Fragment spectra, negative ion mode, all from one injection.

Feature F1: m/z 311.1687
[311.1687, 100] precursor, [183.0114, 43] C8H7O3S-, [184.0195, 3], [197.0264, 2], [216.0095, 1].
What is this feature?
Likely formula C17H28O3S ([M-H]-, ion C17H27O3S-). Class: Benzene and substituted derivatives. Estimated probability 0.99. It comes off at 308 s. CE 40.
Candidates for C17H28O3S [M-H]-, with the chance of each: 4-undecan-3-ylbenzenesulfonic acid, CCCCCCCCC(CC)c1ccc(S(=O)(=O)O)cc1, p=13%; 4-undecan-6-ylbenzenesulfonic acid, CCCCCC(CCCCC)c1ccc(S(=O)(=O)O)cc1, p=11%; C11-LAS, CCCCCCC(CCCC)c1ccc(S(=O)(=O)O)cc1, p=7%; 4-undecan-2-ylbenzenesulfonic acid, CCCCCCCCCC(C)c1ccc(S(=O)(=O)O)cc1, p=7%; none of these, p=62%

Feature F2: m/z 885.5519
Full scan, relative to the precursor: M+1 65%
[885.5520, 100] precursor, [78.9578, 88], [283.2644, 56] C18H35O2-, [241.0118, 39] C6H10O8P-, [152.9946, 27] C3H6O5P-, [96.9684, 20], [303.2329, 15] C20H31O2-, [281.2495, 12], [305.2496, 9], [301.7750, 9], [419.2569, 7] C21H40O6P-, [223.0008, 6] C6H8O7P-, [581.3110, 6], [301.8181, 4], [725.5109, 4] C41H74O8P-, [599.3225, 4], [259.0229, 3].
Which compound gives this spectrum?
[M-H]- of PI 38:4, C47H83O13P (rule-based lipid annotation). Sum composition; the individual chains are not resolved. It comes off at 307 s. CE 40.

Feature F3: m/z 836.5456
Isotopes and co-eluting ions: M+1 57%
[283.2645, 100] C18H35O2-, [78.9578, 69], [152.9949, 53] C3H6O5P-, [419.2573, 48], [749.5141, 44], [437.2657, 14] C21H42O7P-, [301.8055, 12], [836.5453, 10] precursor, [96.9686, 8] H2O4P-, [329.2489, 7] C22H33O2-, [465.2414, 7] C25H38O6P-, [309.2776, 4], [82.9474, 4], [433.4962, 3].
Identity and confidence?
Fragments are those of a phosphatidylserine. Mass fits PS 18:0_22:5, C46H80NO10P, as [M-H]-. Chain lengths come from the fragments; sn-positions and double-bond positions are open. It comes off at 311 s. CE 40.

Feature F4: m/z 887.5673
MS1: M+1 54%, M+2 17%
[887.5660, 100] precursor, [78.9578, 69], [283.2644, 46] C18H35O2-, [305.2487, 30] C20H33O2-, [241.0118, 28] C6H10O8P-, [96.9685, 15] H2O4P-, [152.9948, 15] C3H6O5P-, [223.0014, 6] C6H8O7P-, [581.3093, 5] C27H50O11P-, [419.2549, 4] C21H40O6P-, [281.2486, 3] C18H33O2-, [307.2649, 3], [333.2811, 2].
Which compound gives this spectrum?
Head-group and chain ions give phosphatidylinositol: PI 18:0_20:3, C47H85O13P, [M-H]-. It comes off at 306 s. CE 40.

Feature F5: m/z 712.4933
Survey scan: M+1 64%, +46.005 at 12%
[253.2174, 100] C16H29O2-, [279.2327, 92] C18H31O2-, [251.2017, 49] C16H27O2-, [712.4874, 43] precursor, [281.2486, 27] C18H33O2-, [78.9577, 18], [301.7812, 16], [140.0114, 9] C2H7NO4P-, [688.1483, 8], [283.2650, 8], [663.3467, 8], [209.9472, 7], [294.8022, 7].
Identity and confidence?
phosphatidylethanolamine; PE 16:1_18:2; C39H72NO8P; [M-H]-. It comes off at 306 s. CE 40.

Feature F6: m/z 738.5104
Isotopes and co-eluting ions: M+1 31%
[279.2329, 100] C18H31O2-, [305.2489, 50] C20H33O2-, [738.5114, 41] precursor, [253.2175, 30] C16H29O2-, [78.9580, 20] O3P-, [281.2494, 16], [140.0110, 8] C2H7NO4P-, [277.2172, 7] C18H29O2-, [283.2638, 6] C18H35O2-, [476.2732, 4], [675.4922, 3], [61.9870, 3], [319.2281, 3].
Best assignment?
Lipid: PE 18:2_18:2 (C41H74NO8P, [M-H]-). It comes off at 309 s. CE 40.

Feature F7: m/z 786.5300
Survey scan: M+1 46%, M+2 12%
[78.9578, 100], [283.2643, 85] C18H35O2-, [152.9950, 78] C3H6O5P-, [699.4978, 75], [281.2485, 56] C18H33O2-, [419.2569, 35] C21H40O6P-, [279.2332, 24] C18H31O2-, [417.2404, 19] C21H38O6P-, [786.5309, 14] precursor, [437.2676, 12] C21H42O7P-, [96.9685, 10] H2O4P-, [415.2270, 7] C28H31O3-, [309.2801, 7] C20H37O2-, [435.2506, 6] C21H40O7P-, [301.7791, 5], [253.2179, 3].
Best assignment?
Fragments are those of a phosphatidylserine. Mass fits PS 36:2, C42H78NO10P, as [M-H]-. It comes off at 307 s. CE 40.

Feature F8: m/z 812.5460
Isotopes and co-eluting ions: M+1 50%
[78.9578, 100], [152.9946, 62], [725.5131, 58] C41H74O8P- (loss of C3H5NO2), [283.2638, 43] C18H35O2-, [281.2493, 23], [307.2637, 21] C20H35O2-, [335.2958, 15] C22H39O2-, [419.2570, 15] C21H40O6P-, [301.7749, 13], [417.2396, 10] C21H38O6P-, [253.2163, 10] C16H29O2-, [305.2483, 9] C20H33O2-, [96.9685, 9] H2O4P-, [443.2555, 8] C23H40O6P-, [309.2796, 7] C20H37O2-, [812.5483, 5] precursor, [284.2680, 5], [437.2669, 5] C21H42O7P-.
Annotation?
Level 3: PS 38:3 | C44H80NO10P | [M-H]-. It comes off at 306 s. CE 40.

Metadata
Species: Homo sapiens
Mass spectrometer: Thermo Q Exactive HF hybrid Orbitrap
Time: 4 days
Treatment: mock infection (DMEM only)
Strain: A549
Material: A549 cells
Title: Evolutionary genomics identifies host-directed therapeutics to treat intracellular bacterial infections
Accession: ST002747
